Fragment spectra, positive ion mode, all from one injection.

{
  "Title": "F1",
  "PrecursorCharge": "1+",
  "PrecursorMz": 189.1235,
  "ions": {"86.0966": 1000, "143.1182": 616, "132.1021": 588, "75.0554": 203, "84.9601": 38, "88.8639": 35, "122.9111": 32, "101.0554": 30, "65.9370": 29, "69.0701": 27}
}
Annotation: C8H17N2O3+; most likely C8H16N2O3 as [M+H]+. No structure assigned. Class: Carboxylic acids and derivatives. Confidence 0.97. tR 386 s.
Candidates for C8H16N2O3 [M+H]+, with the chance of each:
Gly-Ile, CCC(C)C(NC(=O)CN)C(=O)O: 0.15
Gly-Leu, CC(C)CC(NC(=O)CN)C(=O)O: 0.12
none of these: 0.73
Peaks:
143.1182 C7H15N2O+ (CH2O2 lost)
132.1021 C6H14NO2+ (C2H3NO lost)
86.0966 C5H12N+
75.0554 C2H7N2O+

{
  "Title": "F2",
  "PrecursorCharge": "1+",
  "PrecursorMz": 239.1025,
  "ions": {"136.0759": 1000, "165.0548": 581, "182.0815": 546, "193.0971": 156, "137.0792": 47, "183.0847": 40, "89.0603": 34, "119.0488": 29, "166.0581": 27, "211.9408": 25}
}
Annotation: Putatively Gly-Tyr (C11H14N2O4, [M+H]+): NCC(O)=NC(Cc1ccc(O)cc1)C(=O)O. Class: Carboxylic acids and derivatives. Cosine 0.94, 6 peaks. tR 389 s.
Peaks:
193.0971 C10H13N2O2+ (CH2O2 lost)
182.0815 C9H12NO3+ (C2H3NO lost)
165.0548 C9H9O3+ (C2H6N2O lost)
136.0759 C8H10NO+ tyrosine immonium
119.0488 C8H7O+

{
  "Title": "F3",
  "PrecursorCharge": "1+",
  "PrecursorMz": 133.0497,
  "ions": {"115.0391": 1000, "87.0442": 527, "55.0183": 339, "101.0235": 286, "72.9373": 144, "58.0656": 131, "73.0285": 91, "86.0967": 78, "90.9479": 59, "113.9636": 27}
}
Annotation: C5H9O4+; most likely C5H8O4 as [M+H]+. No structure assigned. Confidence 0.97. tR 390 s.
Candidates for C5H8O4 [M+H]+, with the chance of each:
4-Methoxy-4-oxobutanoic acid, COC(=O)CCC(=O)O: 0.18
Glutaric acid, O=C(O)CCCC(=O)O: 0.04
none of these: 0.78
Peaks:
115.0391 C5H7O3+ (H2O lost)
101.0235 C4H5O3+ (CH4O lost)
87.0442 C4H7O2+ (CH2O2 lost)
73.0285 C3H5O2+ (C2H4O2 lost)
55.0183 C3H3O+ (C2H6O3 lost)

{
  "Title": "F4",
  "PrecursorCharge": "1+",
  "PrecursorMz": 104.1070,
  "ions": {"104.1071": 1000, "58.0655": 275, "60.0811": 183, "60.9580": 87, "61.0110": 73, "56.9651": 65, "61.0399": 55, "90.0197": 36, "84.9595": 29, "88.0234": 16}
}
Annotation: C5H14NO+; most likely C5H14NO as [M]+. No structure assigned. Class: Organonitrogen compounds. Confidence 0.95. tR 397 s.
Candidates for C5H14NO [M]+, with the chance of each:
Choline, C[N+](C)(C)CCO: 0.48
none of these: 0.52
Peaks:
104.1071 C5H14NO+ (precursor)
60.0811 C3H10N+ (C2H4O lost)
58.0655 C3H8N+ (C2H6O lost)

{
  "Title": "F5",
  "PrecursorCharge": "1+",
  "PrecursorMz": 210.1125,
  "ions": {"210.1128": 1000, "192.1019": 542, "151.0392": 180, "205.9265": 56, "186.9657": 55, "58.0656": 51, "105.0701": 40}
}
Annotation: C11H16NO3+; most likely C11H15NO3 as [M+H]+. No structure assigned. Confidence 0.83. tR 398 s.
Peaks:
210.1128 C11H16NO3+ (precursor)
192.1019 C11H14NO2+ (H2O lost)
151.0392 C8H7O3+ (C3H9N lost)
105.0701 C8H9+
58.0656 C3H8N+

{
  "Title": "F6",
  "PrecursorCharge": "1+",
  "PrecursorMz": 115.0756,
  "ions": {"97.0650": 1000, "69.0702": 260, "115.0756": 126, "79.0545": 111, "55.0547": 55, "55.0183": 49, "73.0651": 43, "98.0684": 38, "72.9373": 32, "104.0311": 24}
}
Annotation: C6H11O2+; most likely C6H10O2 as [M+H]+. No structure assigned. Confidence 0.97. tR 401 s.
Candidates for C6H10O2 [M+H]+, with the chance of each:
Hexane-2,5-dione, CC(=O)CCC(C)=O: 0.11
5-Hexanolide, CC1CCCC(=O)O1: 0.06
3-hydroxycyclohexanone, O=C1CCCC(O)C1: 0.04
4-hydroxyhexenal, CCC(O)C=CC=O: 0.03
none of these: 0.76
Peaks:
115.0756 C6H11O2+ (precursor)
97.0650 C6H9O+ (H2O lost)
79.0545 C6H7+ (2 H2O lost)
73.0651 C4H9O+ (C2H2O lost)
69.0702 C5H9+ (CH2O2 lost)
55.0547 C4H7+ (C2H4O2 lost)
55.0183 C3H3O+ (C3H8O lost)

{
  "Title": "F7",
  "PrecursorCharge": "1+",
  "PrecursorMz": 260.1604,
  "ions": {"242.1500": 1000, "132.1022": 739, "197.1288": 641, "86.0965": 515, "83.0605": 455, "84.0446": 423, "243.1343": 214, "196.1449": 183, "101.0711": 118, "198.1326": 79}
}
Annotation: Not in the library, but it fragments like gamma-Glutamylleucine (CC(C)CC(NC(=O)CCC(N)C(=O)O)C(=O)O) offset by -0.9840 = +HN -O. Ion C11H22N3O4+, neutral C11H21N3O4. The formula is firmer than the structure. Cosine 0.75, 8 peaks. tR 405 s.
Peaks:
243.1343 C11H19N2O4+ (NH3 lost)
242.1500 C11H20N3O3+ (H2O lost)
197.1288 C10H17N2O2+ (CH5NO2 lost)
132.1022 C6H14NO2+
101.0711 C4H9N2O+
86.0965 C5H12N+
84.0446 C4H6NO+
83.0605 C4H7N2+

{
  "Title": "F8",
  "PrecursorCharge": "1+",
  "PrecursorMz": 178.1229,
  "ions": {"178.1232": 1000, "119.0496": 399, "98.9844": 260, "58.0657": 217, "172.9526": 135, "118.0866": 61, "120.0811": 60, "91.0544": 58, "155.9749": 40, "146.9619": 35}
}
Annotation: Composition C11H16NO+; not identified further. Confidence 1.00. tR 415 s.
Candidates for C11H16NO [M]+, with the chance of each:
(2-formylphenyl)methyl-trimethylazanium, C[N+](C)(C)Cc1ccccc1C=O: 0.23
trimethyl(phenacyl)azanium, C[N+](C)(C)CC(=O)c1ccccc1: 0.14
(3-formylphenyl)methyl-trimethylazanium, C[N+](C)(C)Cc1cccc(C=O)c1: 0.11
(4-formylphenyl)methyl-trimethylazanium, C[N+](C)(C)Cc1ccc(C=O)cc1: 0.05
none of these: 0.47
Peaks:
178.1232 C11H16NO+ (precursor)
120.0811 C8H10N+ (C3H6O lost)
119.0496 C8H7O+ (C3H9N lost)
91.0544 C7H7+ (C4H9NO lost)
58.0657 C3H8N+

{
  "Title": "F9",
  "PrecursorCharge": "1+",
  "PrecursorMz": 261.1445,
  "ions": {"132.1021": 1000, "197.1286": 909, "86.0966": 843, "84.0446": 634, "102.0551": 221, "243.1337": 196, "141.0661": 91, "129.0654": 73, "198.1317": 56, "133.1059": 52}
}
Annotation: C11H21N2O5+; most likely C11H20N2O5 as [M+H]+. No structure assigned. Class: Carboxylic acids and derivatives. Confidence 0.98. tR 417 s.
Candidates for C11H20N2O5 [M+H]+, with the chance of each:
glutamylisoleucine, CCC(C)C(NC(=O)C(N)CCC(=O)O)C(=O)O: 0.43
Glu-Leu, CC(C)CC(NC(=O)C(N)CCC(=O)O)C(=O)O: 0.03
gamma-Glu-Ile, CCC(C)C(NC(=O)CCC(N)C(=O)O)C(=O)O: 0.03
none of these: 0.51
Peaks:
243.1337 C11H19N2O4+ (H2O lost)
197.1286 C10H17N2O2+ (CH2O2 + H2O lost)
141.0661 C6H9N2O2+
132.1021 C6H14NO2+
129.0654 C5H9N2O2+
102.0551 C4H8NO2+
86.0966 C5H12N+
84.0446 C4H6NO+

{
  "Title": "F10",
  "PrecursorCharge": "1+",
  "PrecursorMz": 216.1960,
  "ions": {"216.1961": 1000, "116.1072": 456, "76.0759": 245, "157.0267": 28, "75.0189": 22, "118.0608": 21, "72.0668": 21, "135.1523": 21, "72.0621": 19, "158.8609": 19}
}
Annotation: C12H26NO2+; most likely C12H25NO2 as [M+H]+. No structure assigned. Confidence 0.94. tR 420 s.
Candidates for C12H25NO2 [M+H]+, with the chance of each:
1-(2-hydroxypropyl)-2,2,6,6-tetramethylpiperidin-4-ol, CC(O)CN1C(C)(C)CC(O)CC1(C)C: 0.46
1-(2-methoxyethyl)-2,2,6,6-tetramethylpiperidin-4-ol, COCCN1C(C)(C)CC(O)CC1(C)C: 0.04
1-(3-hydroxypropyl)-2,2,6,6-tetramethylpiperidin-4-ol, CC1(C)CC(O)CC(C)(C)N1CCCO (in silico): 0.04
2,2,6,6-tetramethyl-1-propan-2-yloxypiperidin-4-ol, CC(C)ON1C(C)(C)CC(O)CC1(C)C: 0.03
none of these: 0.43
Peaks:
216.1961 C12H26NO2+ (precursor)
116.1072 C6H14NO+
76.0759 C3H10NO+

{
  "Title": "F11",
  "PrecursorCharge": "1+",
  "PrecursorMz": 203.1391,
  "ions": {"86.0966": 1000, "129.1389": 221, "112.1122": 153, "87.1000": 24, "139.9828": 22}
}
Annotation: Composition C9H19N2O3+; not identified further. Class: Carboxylic acids and derivatives. Confidence 0.98. tR 428 s.
Peaks:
129.1389 C7H17N2+ (C2H2O3 lost)
112.1122 C7H14N+ (C2H5NO3 lost)
86.0966 C5H12N+

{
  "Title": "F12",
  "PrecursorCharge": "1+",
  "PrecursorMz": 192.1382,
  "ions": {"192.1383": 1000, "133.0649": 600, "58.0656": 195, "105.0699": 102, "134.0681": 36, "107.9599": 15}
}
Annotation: Composition C12H18NO+; not identified further. Confidence 0.91. tR 439 s.
Candidates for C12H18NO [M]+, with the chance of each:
(4-acetylphenyl)methyl-trimethylazanium, CC(=O)c1ccc(C[N+](C)(C)C)cc1: 0.30
none of these: 0.70
Peaks:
192.1383 C12H18NO+ (precursor)
133.0649 C9H9O+ (C3H9N lost)
105.0699 C8H9+ (C4H9NO lost)
58.0656 C3H8N+

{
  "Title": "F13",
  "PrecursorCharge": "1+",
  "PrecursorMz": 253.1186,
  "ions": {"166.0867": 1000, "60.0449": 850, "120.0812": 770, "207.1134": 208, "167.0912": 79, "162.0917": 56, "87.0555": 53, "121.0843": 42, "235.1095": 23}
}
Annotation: Ser-phe, C12H16N2O4, [M+H]+, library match (level 2). SMILES NC(CO)C(=O)NC(Cc1ccccc1)C(=O)O. Class: Organic acids and derivatives / Carboxylic acids and derivatives. tR 440 s.
Peaks:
207.1134 C11H15N2O2+ (CH2O2 lost)
166.0867 C9H12NO2+ (C3H5NO2 lost)
162.0917 C10H12NO+ (C2H5NO3 lost)
120.0812 C8H10N+ phenylalanine immonium
87.0555 C3H7N2O+
60.0449 C2H6NO+

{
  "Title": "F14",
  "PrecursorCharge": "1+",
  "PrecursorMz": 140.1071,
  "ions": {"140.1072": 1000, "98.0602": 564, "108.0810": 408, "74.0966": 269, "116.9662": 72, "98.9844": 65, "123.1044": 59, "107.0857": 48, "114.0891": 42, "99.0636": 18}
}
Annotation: Composition C8H14NO+; not identified further. Confidence 0.99. tR 446 s.
Peaks:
140.1072 C8H14NO+ (precursor)
108.0810 C7H10N+ (CH4O lost)
98.0602 C5H8NO+ (C3H6 lost)
74.0966 C4H12N+ (C4H2O lost)

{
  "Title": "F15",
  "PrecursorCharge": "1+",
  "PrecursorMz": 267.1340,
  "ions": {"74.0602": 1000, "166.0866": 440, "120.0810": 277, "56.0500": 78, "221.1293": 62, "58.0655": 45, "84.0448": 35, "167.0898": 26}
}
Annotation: Neutral formula C13H18N2O4 ([M+H]+); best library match H-Thr-Phe-OH, SMILES CC(O)C(N)C(=O)NC(Cc1ccccc1)C(=O)O. (Carboxylic acids and derivatives). tR 450 s.
Peaks:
221.1293 C12H17N2O2+ (CH2O2 lost)
166.0866 C9H12NO2+
120.0810 C8H10N+ phenylalanine immonium
84.0448 C4H6NO+
74.0602 C3H8NO+
58.0655 C3H8N+
56.0500 C3H6N+

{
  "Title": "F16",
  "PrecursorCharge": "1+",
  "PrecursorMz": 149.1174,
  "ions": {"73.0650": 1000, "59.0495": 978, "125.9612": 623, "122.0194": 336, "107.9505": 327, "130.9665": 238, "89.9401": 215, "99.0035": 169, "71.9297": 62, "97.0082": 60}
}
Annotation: C7H17O3+; most likely C7H16O3 as [M+H]+. No structure assigned. Class: Organooxygen compounds. Confidence 0.94. tR 451 s.
Peaks:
73.0650 C4H9O+ (C3H8O2 lost)
59.0495 C3H7O+ (C4H10O2 lost)

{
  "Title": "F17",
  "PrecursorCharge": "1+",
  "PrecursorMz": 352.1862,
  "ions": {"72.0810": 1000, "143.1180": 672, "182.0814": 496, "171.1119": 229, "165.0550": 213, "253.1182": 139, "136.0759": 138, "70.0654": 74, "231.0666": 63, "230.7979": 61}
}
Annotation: C17H26N3O5+; most likely C17H25N3O5 as [M+H]+. No structure assigned. Class: Polypeptides. Confidence 0.96. tR 451 s.
Candidates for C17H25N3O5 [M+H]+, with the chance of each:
Ala-Val-Tyr, CC(N)C(=O)NC(C(=O)NC(Cc1ccc(O)cc1)C(=O)O)C(C)C: 0.51
Val-Ala-Tyr, CC(NC(=O)C(N)C(C)C)C(=O)NC(Cc1ccc(O)cc1)C(=O)O: 0.10
Gly-Leu-Tyr, CC(C)CC(NC(=O)CN)C(=O)NC(Cc1ccc(O)cc1)C(=O)O: 0.08
none of these: 0.31
Peaks:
253.1182 C12H17N2O4+ (C5H9NO lost)
182.0814 C9H12NO3+
165.0550 C9H9O3+
143.1180 C7H15N2O+
136.0759 C8H10NO+
72.0810 C4H10N+
70.0654 C4H8N+

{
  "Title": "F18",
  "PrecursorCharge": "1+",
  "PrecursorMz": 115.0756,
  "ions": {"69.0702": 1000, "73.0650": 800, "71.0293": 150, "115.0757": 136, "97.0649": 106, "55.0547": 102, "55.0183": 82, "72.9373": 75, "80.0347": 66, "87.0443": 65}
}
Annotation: C6H11O2+; most likely C6H10O2 as [M+H]+. No structure assigned. Class: Lactones. Confidence 0.94. tR 452 s.
Candidates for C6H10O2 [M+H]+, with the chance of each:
Caprolactone, O=C1CCCCCO1: 0.16
5-Hexanolide, CC1CCCC(=O)O1: 0.05
Gamma-Caprolactone, CCC1CCC(=O)O1: 0.04
none of these: 0.75
Peaks:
115.0757 C6H11O2+ (precursor)
97.0649 C6H9O+ (H2O lost)
87.0443 C4H7O2+ (C2H4 lost)
73.0650 C4H9O+ (C2H2O lost)
69.0702 C5H9+ (CH2O2 lost)
55.0547 C4H7+ (C2H4O2 lost)
55.0183 C3H3O+ (C3H8O lost)

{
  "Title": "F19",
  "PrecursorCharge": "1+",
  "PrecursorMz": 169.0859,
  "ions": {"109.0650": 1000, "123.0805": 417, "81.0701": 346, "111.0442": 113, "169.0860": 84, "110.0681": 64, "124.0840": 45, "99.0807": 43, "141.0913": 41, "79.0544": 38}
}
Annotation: C9H13O3+; most likely C9H12O3 as [M+H]+. No structure assigned. Confidence 0.81. tR 455 s.
Candidates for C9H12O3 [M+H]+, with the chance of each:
3-methyl-2-(3-oxobutyl)-2H-furan-5-one, CC(=O)CCC1OC(=O)C=C1C: 0.13
3,5-dimethyl-5-(2-oxopropyl)furan-2-one, CC(=O)CC1(C)C=C(C)C(=O)O1: 0.05
CC(=O)CCC1=C(C)COC1=O (in silico): 0.04
none of these: 0.78
Peaks:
169.0860 C9H13O3+ (precursor)
141.0913 C8H13O2+ (CO lost)
123.0805 C8H11O+ (CH2O2 lost)
111.0442 C6H7O2+ (C3H6O lost)
109.0650 C7H9O+ (C2H4O2 lost)
99.0807 C6H11O+ (C3H2O2 lost)
81.0701 C6H9+ (C3H4O3 lost)

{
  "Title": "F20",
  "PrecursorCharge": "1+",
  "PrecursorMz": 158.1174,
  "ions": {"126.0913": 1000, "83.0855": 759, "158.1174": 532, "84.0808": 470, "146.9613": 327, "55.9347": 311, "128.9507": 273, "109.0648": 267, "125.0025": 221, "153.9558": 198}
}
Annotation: Composition C8H16NO2+; not identified further. Confidence 0.97. tR 459 s.
Peaks:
158.1174 C8H16NO2+ (precursor)
126.0913 C7H12NO+ (CH4O lost)
109.0648 C7H9O+ (CH7NO lost)
84.0808 C5H10N+ (C3H6O2 lost)
83.0855 C6H11+ (C2H5NO2 lost)

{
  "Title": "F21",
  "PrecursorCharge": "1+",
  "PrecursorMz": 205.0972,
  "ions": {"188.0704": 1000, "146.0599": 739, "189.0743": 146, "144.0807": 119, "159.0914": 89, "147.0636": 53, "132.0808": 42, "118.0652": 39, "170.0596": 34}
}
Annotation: [M+H]+, C11H12N2O2, NC(Cc1c[nH]c2ccccc12)C(=O)O, Tryptophan [level 2] Alternative with the same formula: O=C(O)CNCc1c[nH]c2ccccc12. (Organoheterocyclic compounds / Indoles and derivatives). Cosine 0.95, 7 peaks. tR 459 s.
Peaks:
188.0704 C11H10NO2+ (NH3 lost)
170.0596 C11H8NO+ (H2O + NH3 lost)
159.0914 C10H11N2+ (CH2O2 lost)
146.0599 C9H8NO+ (C2H5NO lost)
144.0807 C10H10N+ (CH3NO2 lost)
132.0808 C9H10N+ (C2H3NO2 lost)
118.0652 C8H8N+ (C3H5NO2 lost)

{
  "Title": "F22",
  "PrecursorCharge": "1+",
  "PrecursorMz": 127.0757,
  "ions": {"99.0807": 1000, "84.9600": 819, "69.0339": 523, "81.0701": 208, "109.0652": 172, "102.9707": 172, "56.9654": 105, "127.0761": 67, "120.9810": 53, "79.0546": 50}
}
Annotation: Composition C7H11O2+; not identified further. Confidence 0.99. tR 471 s.
Candidates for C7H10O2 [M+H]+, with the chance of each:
2-methyl-5-oxohex-2-enal, CC(=O)CC=C(C)C=O: 0.07
2,4-dimethyl-3-oxopent-4-enal, C=C(C)C(=O)C(C)C=O: 0.04
none of these: 0.89
Peaks:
127.0761 C7H11O2+ (precursor)
109.0652 C7H9O+ (H2O lost)
99.0807 C6H11O+ (CO lost)
81.0701 C6H9+ (CH2O2 lost)
79.0546 C6H7+ (CH4O2 lost)
69.0339 C4H5O+ (C3H6O lost)

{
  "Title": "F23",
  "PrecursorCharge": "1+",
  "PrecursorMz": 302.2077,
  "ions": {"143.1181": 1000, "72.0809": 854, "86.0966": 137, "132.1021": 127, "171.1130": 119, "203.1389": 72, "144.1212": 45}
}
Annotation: C14H28N3O4+; most likely C14H27N3O4 as [M+H]+. No structure assigned. Confidence 0.98. tR 474 s.
Candidates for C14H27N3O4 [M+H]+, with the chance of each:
Ala-Val-Ile, CCC(C)C(NC(=O)C(NC(=O)C(C)N)C(C)C)C(=O)O: 0.18
Ala-Val-Leu, CC(C)CC(NC(=O)C(NC(=O)C(C)N)C(C)C)C(=O)O: 0.12
none of these: 0.70
Peaks:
203.1389 C9H19N2O3+ (C5H9NO lost)
171.1130 C8H15N2O2+
143.1181 C7H15N2O+
132.1021 C6H14NO2+
86.0966 C5H12N+
72.0809 C4H10N+

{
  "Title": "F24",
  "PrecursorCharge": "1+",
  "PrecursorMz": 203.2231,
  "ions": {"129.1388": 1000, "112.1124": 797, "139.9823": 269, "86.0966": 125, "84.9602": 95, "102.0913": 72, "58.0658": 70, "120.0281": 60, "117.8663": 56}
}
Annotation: Best structure, with high confidence: Spermine, NCCCNCCCCNCCCN (C10H26N4, [M+H]+). Class: Organonitrogen compounds. Confidence 0.91. tR 476 s.
Candidates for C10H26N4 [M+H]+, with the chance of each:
Spermine, NCCCNCCCCNCCCN: 0.91
none of these: 0.09
Peaks:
129.1388 C7H17N2+ (C3H10N2 lost)
86.0966 C5H12N+
58.0658 C3H8N+

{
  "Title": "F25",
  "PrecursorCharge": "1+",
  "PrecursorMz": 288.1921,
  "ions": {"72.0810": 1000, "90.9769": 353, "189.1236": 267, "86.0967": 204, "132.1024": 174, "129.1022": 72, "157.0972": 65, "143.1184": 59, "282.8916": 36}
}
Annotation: C13H26N3O4+; most likely C13H25N3O4 as [M+H]+. No structure assigned. Class: Polypeptides. Confidence 0.97. tR 476 s.
Candidates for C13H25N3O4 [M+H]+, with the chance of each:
Val-Gly-Ile, CCC(C)C(NC(=O)CNC(=O)C(N)C(C)C)C(=O)O: 0.36
Val-Gly-Leu, CC(C)CC(NC(=O)CNC(=O)C(N)C(C)C)C(=O)O: 0.09
none of these: 0.55
Peaks:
189.1236 C8H17N2O3+ (C5H9NO lost)
157.0972 C7H13N2O2+
143.1184 C7H15N2O+
132.1024 C6H14NO2+
129.1022 C6H13N2O+
86.0967 C5H12N+
72.0810 C4H10N+

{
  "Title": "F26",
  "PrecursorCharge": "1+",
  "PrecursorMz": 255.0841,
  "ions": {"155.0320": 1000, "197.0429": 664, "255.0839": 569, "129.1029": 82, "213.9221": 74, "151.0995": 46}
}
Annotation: Composition C10H16NaO6+; not identified further. Confidence 0.94. tR 483 s.
Candidates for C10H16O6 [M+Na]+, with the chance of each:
CC(=O)OCC(O)C1OC(C)(C)OCC1=O: 0.11
CC(=O)OCC(O)C1OC(C)(C)OC1C=O: 0.05
none of these: 0.84
Peaks:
255.0839 C10H16NaO6+ (precursor)
197.0429 C7H10NaO5+ (C3H6O lost)
155.0320 C5H8NaO4+

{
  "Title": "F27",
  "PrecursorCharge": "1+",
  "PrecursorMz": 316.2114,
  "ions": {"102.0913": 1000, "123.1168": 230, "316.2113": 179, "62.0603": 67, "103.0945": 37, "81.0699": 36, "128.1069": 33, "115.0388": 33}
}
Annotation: C16H30NO5+; most likely C16H29NO5 as [M+H]+. No structure assigned. Class: Fatty Acyls. Confidence 0.92. tR 486 s.
Candidates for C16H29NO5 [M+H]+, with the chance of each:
COC(=O)CCC(=O)OCCN1C(C)(C)CC(O)CC1(C)C: 0.11
CC1(C)CC(OC(=O)CCCC(=O)O)CC(C)(C)N1CCO (in silico): 0.03
COC(=O)CCC(=O)OC1CC(C)(C)N(CCO)C(C)(C)C1 (in silico): 0.03
none of these: 0.83
Peaks:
316.2113 C16H30NO5+ (precursor)
123.1168 C9H15+
102.0913 C5H12NO+
62.0603 C2H8NO+

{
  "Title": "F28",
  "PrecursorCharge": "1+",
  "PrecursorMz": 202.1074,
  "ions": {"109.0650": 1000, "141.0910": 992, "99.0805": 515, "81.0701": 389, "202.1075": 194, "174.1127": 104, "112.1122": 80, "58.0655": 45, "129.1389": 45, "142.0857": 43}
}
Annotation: Composition C9H16NO4+; not identified further. Confidence 0.99. tR 487 s.
Peaks:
202.1075 C9H16NO4+ (precursor)
174.1127 C8H16NO3+ (CO lost)
142.0857 C7H12NO2+ (C2H4O2 lost)
141.0910 C8H13O2+ (CH3NO2 lost)
112.1122 C7H14N+ (C2H2O4 lost)
109.0650 C7H9O+ (C2H7NO3 lost)
99.0805 C6H11O+
81.0701 C6H9+
58.0655 C3H8N+

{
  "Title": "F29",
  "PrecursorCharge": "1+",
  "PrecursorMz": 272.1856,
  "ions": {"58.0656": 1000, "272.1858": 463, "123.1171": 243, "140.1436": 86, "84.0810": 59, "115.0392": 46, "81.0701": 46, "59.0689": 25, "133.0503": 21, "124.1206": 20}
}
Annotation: Composition C14H26NO4+; not identified further. Class: Fatty Acyls. Confidence 1.00. tR 491 s.
Peaks:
272.1858 C14H26NO4+ (precursor)
140.1436 C9H18N+
123.1171 C9H15+
115.0392 C5H7O3+
84.0810 C5H10N+
81.0701 C6H9+
58.0656 C3H8N+

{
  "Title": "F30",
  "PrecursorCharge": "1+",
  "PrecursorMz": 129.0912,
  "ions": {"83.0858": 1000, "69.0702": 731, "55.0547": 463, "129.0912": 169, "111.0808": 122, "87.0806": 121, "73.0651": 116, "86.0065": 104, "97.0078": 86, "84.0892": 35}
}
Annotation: C7H13O2+; most likely C7H12O2 as [M+H]+. No structure assigned. Class: Lactones. Confidence 0.92. tR 494 s.
Candidates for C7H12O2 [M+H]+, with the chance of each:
CCC1CCCC(=O)O1: 0.04
4-butan-2-yloxetan-2-one, CCC(C)C1CC(=O)O1: 0.04
CC1CCC(=O)OC1C: 0.04
none of these: 0.88
Peaks:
129.0912 C7H13O2+ (precursor)
111.0808 C7H11O+ (H2O lost)
87.0806 C5H11O+ (C2H2O lost)
83.0858 C6H11+ (CH2O2 lost)
73.0651 C4H9O+ (C3H4O lost)
69.0702 C5H9+ (C2H4O2 lost)
55.0547 C4H7+ (C3H6O2 lost)

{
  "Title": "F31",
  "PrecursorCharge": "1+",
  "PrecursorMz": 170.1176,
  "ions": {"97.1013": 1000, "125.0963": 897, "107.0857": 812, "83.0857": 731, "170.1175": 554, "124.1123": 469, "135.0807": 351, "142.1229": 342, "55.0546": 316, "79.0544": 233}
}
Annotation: Composition C9H16NO2+; not identified further. Confidence 1.00. tR 495 s.
Peaks:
170.1175 C9H16NO2+ (precursor)
142.1229 C8H16NO+ (CO lost)
135.0807 C9H11O+ (H2O + NH3 lost)
125.0963 C8H13O+ (CH3NO lost)
124.1123 C8H14N+ (CH2O2 lost)
107.0857 C8H11+ (CH5NO2 lost)
97.1013 C7H13+ (C2H3NO2 lost)
83.0857 C6H11+ (C3H5NO2 lost)
79.0544 C6H7+ (C3H9NO2 lost)
55.0546 C4H7+

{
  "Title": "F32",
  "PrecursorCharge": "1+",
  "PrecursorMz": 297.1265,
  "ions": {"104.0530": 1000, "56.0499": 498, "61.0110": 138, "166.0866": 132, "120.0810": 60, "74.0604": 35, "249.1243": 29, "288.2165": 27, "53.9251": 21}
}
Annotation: H-Met-Phe-OH, C14H20N2O3S, [M+H]+, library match (level 2). SMILES CSCCC(N)C(=O)NC(Cc1ccccc1)C(=O)O. (Carboxylic acids and derivatives). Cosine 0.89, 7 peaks. tR 502 s.
Peaks:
249.1243 C13H17N2O3+ (CH4S lost)
166.0866 C9H12NO2+
120.0810 C8H10N+ phenylalanine immonium
104.0530 C4H10NS+
74.0604 C3H8NO+
61.0110 C2H5S+
56.0499 C3H6N+

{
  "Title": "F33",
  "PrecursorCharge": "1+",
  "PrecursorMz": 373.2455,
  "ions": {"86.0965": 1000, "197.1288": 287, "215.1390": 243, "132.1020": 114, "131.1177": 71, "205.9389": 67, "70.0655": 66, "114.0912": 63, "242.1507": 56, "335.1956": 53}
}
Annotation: C17H33N4O5+; most likely C17H32N4O5 as [M+H]+. No structure assigned. Confidence 0.95. tR 505 s.
Peaks:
242.1507 C11H20N3O3+
215.1390 C10H19N2O3+
197.1288 C10H17N2O2+
132.1020 C6H14NO2+
131.1177 C6H15N2O+
114.0912 C6H12NO+
86.0965 C5H12N+
70.0655 C4H8N+

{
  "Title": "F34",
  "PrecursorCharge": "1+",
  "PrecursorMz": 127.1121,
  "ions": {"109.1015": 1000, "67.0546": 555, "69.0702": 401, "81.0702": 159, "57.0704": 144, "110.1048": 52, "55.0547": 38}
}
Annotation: C8H15O+; most likely C8H14O as [M+H]+. No structure assigned. Class: Organooxygen compounds. Confidence 0.95. tR 506 s.
Candidates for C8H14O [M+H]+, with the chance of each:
sulcatone, CC(=O)CCC=C(C)C: 0.44
5-Octen-2-one, CCC=CCCC(C)=O: 0.05
3,5-dimethylcyclohexanone, CC1CC(=O)CC(C)C1: 0.04
5-Methyl-5-hepten-2-one, CC=C(C)CCC(C)=O: 0.03
none of these: 0.44
Peaks:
109.1015 C8H13+ (H2O lost)
81.0702 C6H9+ (C2H6O lost)
69.0702 C5H9+ (C3H6O lost)
67.0546 C5H7+ (C3H8O lost)
57.0704 C4H9+ (C4H6O lost)

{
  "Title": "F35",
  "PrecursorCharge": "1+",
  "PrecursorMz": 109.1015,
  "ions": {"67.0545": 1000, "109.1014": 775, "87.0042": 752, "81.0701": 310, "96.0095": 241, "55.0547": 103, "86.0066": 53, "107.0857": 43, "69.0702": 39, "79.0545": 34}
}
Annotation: Composition C8H13+; not identified further. Confidence 1.00. tR 507 s.
Peaks:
109.1014 C8H13+ (precursor)
81.0701 C6H9+ (C2H4 lost)
67.0545 C5H7+ (C3H6 lost)
55.0547 C4H7+ (C4H6 lost)

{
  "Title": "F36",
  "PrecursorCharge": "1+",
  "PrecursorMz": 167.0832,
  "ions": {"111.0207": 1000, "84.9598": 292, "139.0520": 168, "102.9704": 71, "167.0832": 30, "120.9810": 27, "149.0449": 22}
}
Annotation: C6H16O3P+; most likely C6H15O3P as [M+H]+. No structure assigned. Confidence 0.95. tR 519 s.
Candidates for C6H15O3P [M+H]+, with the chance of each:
1-[ethoxy(ethyl)phosphoryl]oxyethane, CCOP(=O)(CC)OCC: 0.43
Triethylphosphite, CCOP(OCC)OCC: 0.10
2-diethoxyphosphanylethanol, CCOP(CCO)OCC: 0.03
none of these: 0.44
Peaks:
167.0832 C6H16O3P+ (precursor)
139.0520 C4H12O3P+ (C2H4 lost)
111.0207 C2H8O3P+ (C4H8 lost)

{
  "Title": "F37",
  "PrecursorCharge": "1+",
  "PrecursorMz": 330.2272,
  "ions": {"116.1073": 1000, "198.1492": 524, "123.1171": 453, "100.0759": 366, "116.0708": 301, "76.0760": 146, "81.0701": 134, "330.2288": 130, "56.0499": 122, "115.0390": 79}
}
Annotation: C17H32NO5+; most likely C17H31NO5 as [M+H]+. No structure assigned. Confidence 0.93. tR 520 s.
Peaks:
330.2288 C17H32NO5+ (precursor)
198.1492 C11H20NO2+
123.1171 C9H15+
116.1073 C6H14NO+
116.0708 C5H10NO2+
115.0390 C5H7O3+
100.0759 C5H10NO+
81.0701 C6H9+
76.0760 C3H10NO+
56.0499 C3H6N+

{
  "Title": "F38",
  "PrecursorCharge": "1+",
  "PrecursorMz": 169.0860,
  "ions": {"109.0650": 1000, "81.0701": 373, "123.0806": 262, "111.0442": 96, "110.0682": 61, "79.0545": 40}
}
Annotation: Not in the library, but it fragments like 4-hydroxy-3-methylbenzoic acid (Cc1cc(C(=O)O)ccc1O) offset by +16.0313 = +CH4. Likely C9H12O3, observed as [M+H]+. The formula is firmer than the structure. tR 523 s.
Peaks:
123.0806 C8H11O+ (CH2O2 lost)
111.0442 C6H7O2+ (C3H6O lost)
109.0650 C7H9O+ (C2H4O2 lost)
81.0701 C6H9+ (C3H4O3 lost)
79.0545 C6H7+ (C3H6O3 lost)

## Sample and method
Method: positive mode, data-dependent MS2, Q Exactive
Run type: pooled QC
Dataset: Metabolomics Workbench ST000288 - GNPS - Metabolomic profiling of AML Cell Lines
Tags: Metabolomics Workbench, ST000288, In vitro study
